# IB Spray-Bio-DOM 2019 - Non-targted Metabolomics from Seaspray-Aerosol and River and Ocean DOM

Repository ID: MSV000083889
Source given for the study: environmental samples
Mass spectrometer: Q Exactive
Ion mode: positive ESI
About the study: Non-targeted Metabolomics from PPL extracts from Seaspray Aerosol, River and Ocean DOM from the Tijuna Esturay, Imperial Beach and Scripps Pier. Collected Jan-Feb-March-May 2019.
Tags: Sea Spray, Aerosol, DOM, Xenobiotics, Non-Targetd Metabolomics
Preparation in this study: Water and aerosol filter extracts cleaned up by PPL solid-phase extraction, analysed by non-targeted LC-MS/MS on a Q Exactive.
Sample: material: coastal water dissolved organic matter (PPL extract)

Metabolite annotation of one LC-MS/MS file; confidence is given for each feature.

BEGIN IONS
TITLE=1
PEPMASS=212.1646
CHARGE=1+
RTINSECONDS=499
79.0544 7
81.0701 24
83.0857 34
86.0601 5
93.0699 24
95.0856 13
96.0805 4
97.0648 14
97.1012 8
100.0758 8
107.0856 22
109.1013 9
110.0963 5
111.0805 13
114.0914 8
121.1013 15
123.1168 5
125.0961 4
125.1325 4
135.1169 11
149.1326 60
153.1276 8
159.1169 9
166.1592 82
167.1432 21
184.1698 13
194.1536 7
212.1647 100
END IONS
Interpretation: Composition C12H22NO2+; not identified further. Confidence 1.00.
Peak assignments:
79.0544: C6H7+
81.0701: C6H9+
83.0857: C6H11+
86.0601: C4H8NO+
93.0699: C7H9+
95.0856: C7H11+
96.0805: C6H10N+
97.0648: C6H9O+
97.1012: C7H13+
100.0758: C5H10NO+
107.0856: C8H11+
109.1013: C8H13+
110.0963: C7H12N+
111.0805: C7H11O+
114.0914: C6H12NO+ loss of C6H10O
121.1013: C9H13+ loss of C3H9NO2
123.1168: C9H15+ loss of C3H7NO2
125.0961: C8H13O+ loss of C4H9NO
125.1325: C9H17+ loss of C3H5NO2
135.1169: C10H15+ loss of C2H7NO2
149.1326: C11H17+ loss of CH5NO2
153.1276: C10H17O+ loss of C2H5NO
159.1169: C12H15+ loss of 2 H2O + NH3
166.1592: C11H20N+ loss of CH2O2
167.1432: C11H19O+ loss of CH3NO
184.1698: C11H22NO+ loss of CO
194.1536: C12H20NO+ loss of H2O
212.1647: precursor

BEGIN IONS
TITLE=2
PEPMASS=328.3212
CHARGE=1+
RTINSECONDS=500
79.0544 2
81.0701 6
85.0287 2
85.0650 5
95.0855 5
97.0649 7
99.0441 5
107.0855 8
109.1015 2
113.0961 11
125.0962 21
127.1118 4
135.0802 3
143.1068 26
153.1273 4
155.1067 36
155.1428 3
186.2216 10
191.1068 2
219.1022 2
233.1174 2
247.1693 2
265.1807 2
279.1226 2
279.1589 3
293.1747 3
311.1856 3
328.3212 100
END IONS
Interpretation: Composition C20H42NO2+; not identified further. Confidence 0.99.
Peak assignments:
79.0544: C6H7+
81.0701: C6H9+
85.0287: C4H5O2+
85.0650: C5H9O+
95.0855: C7H11+
97.0649: C6H9O+
99.0441: C5H7O2+
107.0855: C8H11+
109.1015: C8H13+
113.0961: C7H13O+
125.0962: C8H13O+
127.1118: C8H15O+
143.1068: C8H15O2+
153.1273: C10H17O+
155.1067: C9H15O2+
155.1428: C10H19O+
186.2216: C12H28N+
328.3212: precursor

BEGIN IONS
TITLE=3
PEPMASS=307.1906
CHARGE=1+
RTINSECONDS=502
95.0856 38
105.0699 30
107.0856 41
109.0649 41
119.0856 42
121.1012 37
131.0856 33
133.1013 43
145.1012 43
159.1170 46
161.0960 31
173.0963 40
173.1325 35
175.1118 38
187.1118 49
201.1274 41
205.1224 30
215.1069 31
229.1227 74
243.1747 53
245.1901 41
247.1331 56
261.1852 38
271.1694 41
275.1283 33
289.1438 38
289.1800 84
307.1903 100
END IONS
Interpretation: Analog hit: parthenolide | C=C1C(=O)OC2C1CCC(C)=CCCC1(C)OC21 | [M+H]+ | delta +58.0419 | +C3H6O. So [M+H]+ of C18H26O4. The scaffold is a hypothesis.
Peak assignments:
95.0856: C7H11+
105.0699: C8H9+
107.0856: C8H11+
109.0649: C7H9O+
119.0856: C9H11+
121.1012: C9H13+
131.0856: C10H11+
133.1013: C10H13+
145.1012: C11H13+
159.1170: C12H15+
161.0960: C11H13O+
173.0963: C12H13O+
175.1118: C12H15O+
187.1118: C13H15O+
201.1274: C14H17O+
205.1224: C13H17O2+
229.1227: C15H17O2+ loss of C3H10O2
243.1747: C17H23O+ loss of CH2O2 + H2O
245.1901: C17H25O+ loss of CH2O3
247.1331: C15H19O3+ loss of C3H8O
261.1852: C17H25O2+ loss of CH2O2
271.1694: C18H23O2+ loss of 2 H2O
289.1800: C18H25O3+ loss of H2O
307.1903: precursor

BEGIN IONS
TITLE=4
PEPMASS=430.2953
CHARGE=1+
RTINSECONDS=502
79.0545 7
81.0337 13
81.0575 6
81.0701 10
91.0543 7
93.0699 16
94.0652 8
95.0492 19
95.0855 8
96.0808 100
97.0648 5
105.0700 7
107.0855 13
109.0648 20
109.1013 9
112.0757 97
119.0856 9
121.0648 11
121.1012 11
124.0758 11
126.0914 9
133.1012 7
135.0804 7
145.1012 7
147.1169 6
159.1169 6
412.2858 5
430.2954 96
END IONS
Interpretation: Composition C26H40NO4+; not identified further. Confidence 1.00.
Peak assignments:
79.0545: C6H7+
81.0337: C5H5O+
81.0701: C6H9+
91.0543: C7H7+
93.0699: C7H9+
94.0652: C6H8N+
95.0492: C6H7O+
95.0855: C7H11+
96.0808: C6H10N+
97.0648: C6H9O+
105.0700: C8H9+
107.0855: C8H11+
109.0648: C7H9O+
109.1013: C8H13+
112.0757: C6H10NO+
119.0856: C9H11+
121.0648: C8H9O+
121.1012: C9H13+
124.0758: C7H10NO+
126.0914: C7H12NO+
133.1012: C10H13+
135.0804: C9H11O+
145.1012: C11H13+
147.1169: C11H15+
159.1169: C12H15+
412.2858: C26H38NO3+ loss of H2O
430.2954: precursor

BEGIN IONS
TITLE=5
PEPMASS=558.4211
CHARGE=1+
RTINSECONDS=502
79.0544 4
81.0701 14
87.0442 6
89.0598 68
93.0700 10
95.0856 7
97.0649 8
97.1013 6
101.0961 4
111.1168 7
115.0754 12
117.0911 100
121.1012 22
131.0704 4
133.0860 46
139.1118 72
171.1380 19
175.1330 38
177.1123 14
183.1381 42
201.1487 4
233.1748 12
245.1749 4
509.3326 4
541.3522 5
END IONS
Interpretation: Ion C27H60NO10+, likely [M+NH4]+ of C27H56O10; structure open. Likely class: Organooxygen compounds. Confidence 0.90.
Peak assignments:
79.0544: C6H7+
81.0701: C6H9+
87.0442: C4H7O2+
89.0598: C4H9O2+
93.0700: C7H9+
95.0856: C7H11+
97.0649: C6H9O+
97.1013: C7H13+
101.0961: C6H13O+
111.1168: C8H15+
115.0754: C6H11O2+
117.0911: C6H13O2+
121.1012: C9H13+
131.0704: C6H11O3+
133.0860: C6H13O3+
139.1118: C9H15O+
171.1380: C10H19O2+
175.1330: C9H19O3+
177.1123: C8H17O4+
183.1381: C11H19O2+
201.1487: C11H21O3+
233.1748: C12H25O4+
245.1749: C13H25O4+

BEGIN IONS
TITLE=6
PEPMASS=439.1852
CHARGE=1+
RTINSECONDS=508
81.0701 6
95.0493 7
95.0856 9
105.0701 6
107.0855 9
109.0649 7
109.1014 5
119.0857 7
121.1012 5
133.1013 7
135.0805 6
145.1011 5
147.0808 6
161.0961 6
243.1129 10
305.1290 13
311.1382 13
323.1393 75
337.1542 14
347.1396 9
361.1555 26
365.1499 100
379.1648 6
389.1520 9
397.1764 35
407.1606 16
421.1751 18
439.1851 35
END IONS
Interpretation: Ion C24H27N2O6+, likely [M+H]+ of C24H26N2O6; structure open. Confidence 0.90.
Peak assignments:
81.0701: C6H9+
95.0493: C6H7O+
95.0856: C7H11+
105.0701: C8H9+
107.0855: C8H11+
109.0649: C7H9O+
109.1014: C8H13+
119.0857: C9H11+
121.1012: C9H13+
133.1013: C10H13+
135.0805: C9H11O+
145.1011: C11H13+
147.0808: C10H11O+
161.0961: C11H13O+
243.1129: C14H15N2O2+
305.1290: C19H17N2O2+
311.1382: C18H19N2O3+
323.1393: C19H19N2O3+
337.1542: C20H21N2O3+
347.1396: C21H19N2O3+ loss of C3H8O3
361.1555: C22H21N2O3+ loss of C2H6O3
365.1499: C21H21N2O4+ loss of C3H6O2
379.1648: C22H23N2O4+ loss of C2H4O2
397.1764: C22H25N2O5+ loss of C2H2O
407.1606: C23H23N2O5+ loss of CH4O
421.1751: C24H25N2O5+ loss of H2O
439.1851: precursor

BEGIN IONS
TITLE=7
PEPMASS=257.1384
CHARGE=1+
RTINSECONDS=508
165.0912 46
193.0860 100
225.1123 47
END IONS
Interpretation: Ion C13H21O5+, likely [M+H]+ of C13H20O5; structure open. Confidence 0.94.
Peak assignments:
165.0912: C10H13O2+ loss of C3H8O3
193.0860: C11H13O3+ loss of C2H8O2
225.1123: C12H17O4+ loss of CH4O

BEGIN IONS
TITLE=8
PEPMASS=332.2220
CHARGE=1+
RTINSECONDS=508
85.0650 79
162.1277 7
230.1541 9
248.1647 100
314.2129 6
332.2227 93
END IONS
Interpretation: Composition C20H30NO3+; not identified further. Confidence 1.00.
Peak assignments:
85.0650: C5H9O+
162.1277: C11H16N+
230.1541: C15H20NO+
248.1647: C15H22NO2+ loss of C5H8O
332.2227: precursor

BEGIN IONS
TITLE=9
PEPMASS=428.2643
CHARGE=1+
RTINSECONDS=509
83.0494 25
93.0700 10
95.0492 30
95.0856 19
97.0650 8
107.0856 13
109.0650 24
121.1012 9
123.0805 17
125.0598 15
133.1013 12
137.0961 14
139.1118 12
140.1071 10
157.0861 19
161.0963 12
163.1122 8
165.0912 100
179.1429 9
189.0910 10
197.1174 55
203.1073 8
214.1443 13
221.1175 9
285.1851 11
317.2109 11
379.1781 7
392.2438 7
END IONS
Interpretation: Composition C22H38NO7+; not identified further. Confidence 1.00.
Peak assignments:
83.0494: C5H7O+
93.0700: C7H9+
95.0492: C6H7O+
95.0856: C7H11+
97.0650: C6H9O+
107.0856: C8H11+
109.0650: C7H9O+
121.1012: C9H13+
123.0805: C8H11O+
125.0598: C7H9O2+
133.1013: C10H13+
137.0961: C9H13O+
139.1118: C9H15O+
140.1071: C8H14NO+
157.0861: C8H13O3+
161.0963: C11H13O+
163.1122: C11H15O+
165.0912: C10H13O2+
179.1429: C12H19O+
189.0910: C12H13O2+
197.1174: C11H17O3+
203.1073: C13H15O2+
214.1443: C11H20NO3+
221.1175: C13H17O3+
285.1851: C19H25O2+
317.2109: C20H29O3+
392.2438: C22H34NO5+ loss of 2 H2O

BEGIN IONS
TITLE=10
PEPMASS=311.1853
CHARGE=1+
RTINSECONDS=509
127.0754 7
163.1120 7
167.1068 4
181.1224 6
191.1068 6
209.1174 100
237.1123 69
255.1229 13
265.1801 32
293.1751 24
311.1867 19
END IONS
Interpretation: Composition C17H27O5+; not identified further. Confidence 0.94.
Peak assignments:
127.0754: C7H11O2+
163.1120: C11H15O+
167.1068: C10H15O2+
181.1224: C11H17O2+
191.1068: C12H15O2+
209.1174: C12H17O3+
237.1123: C13H17O4+ loss of C4H10O
255.1229: C13H19O5+ loss of C4H8
265.1801: C16H25O3+ loss of CH2O2
293.1751: C17H25O4+ loss of H2O
311.1867: precursor

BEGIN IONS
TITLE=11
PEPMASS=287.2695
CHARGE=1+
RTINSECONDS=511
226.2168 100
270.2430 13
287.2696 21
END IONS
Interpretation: Ion C16H35N2O2+, likely [M+H]+ of C16H34N2O2; structure open. Confidence 0.96.
Peak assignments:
226.2168: C14H28NO+ loss of C2H7NO
270.2430: C16H32NO2+ loss of NH3
287.2696: precursor
Structure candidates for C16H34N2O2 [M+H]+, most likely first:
N-[2-(2-hydroxyethylamino)ethyl]dodecanamide, CCCCCCCCCCCC(=O)NCCNCCO (0.46)
none of these (0.54)

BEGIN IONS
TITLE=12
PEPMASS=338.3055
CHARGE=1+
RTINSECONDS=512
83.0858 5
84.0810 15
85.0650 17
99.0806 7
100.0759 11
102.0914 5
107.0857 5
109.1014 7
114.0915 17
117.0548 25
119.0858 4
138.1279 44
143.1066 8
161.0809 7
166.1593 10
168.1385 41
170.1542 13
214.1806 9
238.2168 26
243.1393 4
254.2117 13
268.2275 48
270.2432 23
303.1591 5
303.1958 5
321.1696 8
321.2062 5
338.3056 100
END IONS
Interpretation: Composition C21H40NO2+; not identified further. Confidence 0.98.
Peak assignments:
83.0858: C6H11+
84.0810: C5H10N+
85.0650: C5H9O+
99.0806: C6H11O+
100.0759: C5H10NO+
102.0914: C5H12NO+
107.0857: C8H11+
109.1014: C8H13+
114.0915: C6H12NO+
119.0858: C9H11+
138.1279: C9H16N+
143.1066: C8H15O2+
166.1593: C11H20N+
168.1385: C10H18NO+
170.1542: C10H20NO+
214.1806: C12H24NO2+
238.2168: C15H28NO+
254.2117: C15H28NO2+ loss of C6H12
268.2275: C16H30NO2+ loss of C5H10
270.2432: C16H32NO2+ loss of C5H8
338.3056: precursor

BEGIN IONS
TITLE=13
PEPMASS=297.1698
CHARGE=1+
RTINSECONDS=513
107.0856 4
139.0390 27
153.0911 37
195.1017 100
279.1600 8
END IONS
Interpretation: Composition C16H25O5+; not identified further. Confidence 1.00.
Peak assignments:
107.0856: C8H11+
139.0390: C7H7O3+
153.0911: C9H13O2+
195.1017: C11H15O3+
279.1600: C16H23O4+ loss of H2O

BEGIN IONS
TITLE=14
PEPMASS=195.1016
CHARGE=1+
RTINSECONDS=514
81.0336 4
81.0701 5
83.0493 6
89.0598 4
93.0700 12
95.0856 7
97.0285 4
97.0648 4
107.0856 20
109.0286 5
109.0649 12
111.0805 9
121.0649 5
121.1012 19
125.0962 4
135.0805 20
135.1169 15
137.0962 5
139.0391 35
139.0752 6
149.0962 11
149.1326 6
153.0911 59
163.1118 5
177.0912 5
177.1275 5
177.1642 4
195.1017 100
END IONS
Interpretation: Composition C11H15O3+; not identified further. Confidence 1.00. May be an in-source fragment of 13.
Peak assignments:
81.0336: C5H5O+
81.0701: C6H9+
83.0493: C5H7O+
93.0700: C7H9+
95.0856: C7H11+
97.0285: C5H5O2+ loss of C6H10O
97.0648: C6H9O+ loss of C5H6O2
107.0856: C8H11+ loss of C3H4O3
109.0286: C6H5O2+ loss of C5H10O
109.0649: C7H9O+ loss of C4H6O2
111.0805: C7H11O+ loss of C4H4O2
121.0649: C8H9O+ loss of C3H6O2
121.1012: C9H13+ loss of C2H2O3
125.0962: C8H13O+ loss of C3H2O2
135.0805: C9H11O+ loss of C2H4O2
137.0962: C9H13O+ loss of C2H2O2
139.0391: C7H7O3+ loss of C4H8
139.0752: C8H11O2+ loss of C3H4O
149.0962: C10H13O+ loss of CH2O2
153.0911: C9H13O2+ loss of C2H2O
177.0912: C11H13O2+ loss of H2O
195.1017: precursor

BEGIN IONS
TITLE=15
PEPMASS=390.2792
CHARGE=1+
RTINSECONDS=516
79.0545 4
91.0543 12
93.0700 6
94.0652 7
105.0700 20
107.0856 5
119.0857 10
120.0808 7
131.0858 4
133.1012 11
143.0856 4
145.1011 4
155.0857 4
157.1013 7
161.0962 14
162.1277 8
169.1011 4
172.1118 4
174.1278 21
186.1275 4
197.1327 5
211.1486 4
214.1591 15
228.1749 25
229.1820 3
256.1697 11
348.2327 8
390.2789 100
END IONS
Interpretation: Level 4: C27H36NO+.
Peak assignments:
79.0545: C6H7+
91.0543: C7H7+
93.0700: C7H9+
94.0652: C6H8N+
105.0700: C8H9+
107.0856: C8H11+
119.0857: C9H11+
120.0808: C8H10N+
131.0858: C10H11+
133.1012: C10H13+
143.0856: C11H11+
145.1011: C11H13+
155.0857: C12H11+
157.1013: C12H13+
161.0962: C11H13O+
162.1277: C11H16N+
169.1011: C13H13+
172.1118: C12H14N+
174.1278: C12H16N+
186.1275: C13H16N+
197.1327: C15H17+
211.1486: C16H19+
214.1591: C15H20N+
228.1749: C16H22N+
229.1820: C16H23N+•
256.1697: C17H22NO+
348.2327: C24H30NO+ loss of C3H6
390.2789: precursor

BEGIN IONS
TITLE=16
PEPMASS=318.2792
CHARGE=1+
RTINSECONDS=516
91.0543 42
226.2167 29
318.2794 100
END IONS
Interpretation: Composition C21H36NO+; not identified further. Confidence 1.00.
Peak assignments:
91.0543: C7H7+
226.2167: C14H28NO+ loss of C7H8
318.2794: precursor

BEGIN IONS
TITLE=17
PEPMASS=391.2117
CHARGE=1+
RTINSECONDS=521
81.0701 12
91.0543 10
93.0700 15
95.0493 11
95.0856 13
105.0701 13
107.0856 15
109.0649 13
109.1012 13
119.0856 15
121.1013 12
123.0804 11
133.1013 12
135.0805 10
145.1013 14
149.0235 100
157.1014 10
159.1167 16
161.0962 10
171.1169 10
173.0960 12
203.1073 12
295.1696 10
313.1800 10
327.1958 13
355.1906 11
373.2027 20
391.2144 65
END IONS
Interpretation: Unassigned.

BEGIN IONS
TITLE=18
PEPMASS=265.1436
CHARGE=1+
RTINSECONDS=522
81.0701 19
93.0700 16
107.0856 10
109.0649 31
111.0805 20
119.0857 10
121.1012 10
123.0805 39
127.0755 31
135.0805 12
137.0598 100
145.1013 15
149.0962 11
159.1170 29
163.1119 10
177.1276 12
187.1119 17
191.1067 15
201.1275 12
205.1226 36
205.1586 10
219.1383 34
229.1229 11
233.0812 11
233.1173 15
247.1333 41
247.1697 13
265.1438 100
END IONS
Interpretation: Composition C15H21O4+; not identified further. Confidence 1.00.
Peak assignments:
81.0701: C6H9+
93.0700: C7H9+
107.0856: C8H11+
109.0649: C7H9O+
111.0805: C7H11O+
119.0857: C9H11+
121.1012: C9H13+
123.0805: C8H11O+
127.0755: C7H11O2+
135.0805: C9H11O+
137.0598: C8H9O2+
145.1013: C11H13+
149.0962: C10H13O+
159.1170: C12H15+
163.1119: C11H15O+
177.1276: C12H17O+ loss of C3H4O3
187.1119: C13H15O+ loss of C2H6O3
191.1067: C12H15O2+ loss of C3H6O2
201.1275: C14H17O+ loss of CH2O2 + H2O
205.1226: C13H17O2+ loss of C2H4O2
219.1383: C14H19O2+ loss of CH2O2
229.1229: C15H17O2+ loss of 2 H2O
233.1173: C14H17O3+ loss of CH4O
247.1333: C15H19O3+ loss of H2O
265.1438: precursor

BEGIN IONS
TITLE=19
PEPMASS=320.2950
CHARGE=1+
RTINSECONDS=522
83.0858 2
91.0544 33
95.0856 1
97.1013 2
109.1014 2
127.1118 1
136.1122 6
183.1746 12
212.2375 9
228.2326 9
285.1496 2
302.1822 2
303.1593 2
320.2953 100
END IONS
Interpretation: Composition C21H38NO+; not identified further. Likely class: Benzene and substituted derivatives. Confidence 1.00.
Peak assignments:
83.0858: C6H11+
91.0544: C7H7+
95.0856: C7H11+
97.1013: C7H13+
109.1014: C8H13+
127.1118: C8H15O+
136.1122: C9H14N+
183.1746: C12H23O+
212.2375: C14H30N+
228.2326: C14H30NO+ loss of C7H8
320.2953: precursor

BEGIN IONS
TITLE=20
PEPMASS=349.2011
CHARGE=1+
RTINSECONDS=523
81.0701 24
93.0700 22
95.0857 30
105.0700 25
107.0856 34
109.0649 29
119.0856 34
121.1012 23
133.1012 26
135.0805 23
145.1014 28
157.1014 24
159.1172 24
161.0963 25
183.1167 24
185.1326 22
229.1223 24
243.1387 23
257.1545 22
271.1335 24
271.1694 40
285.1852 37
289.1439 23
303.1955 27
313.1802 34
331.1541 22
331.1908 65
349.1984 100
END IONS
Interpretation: Unknown.
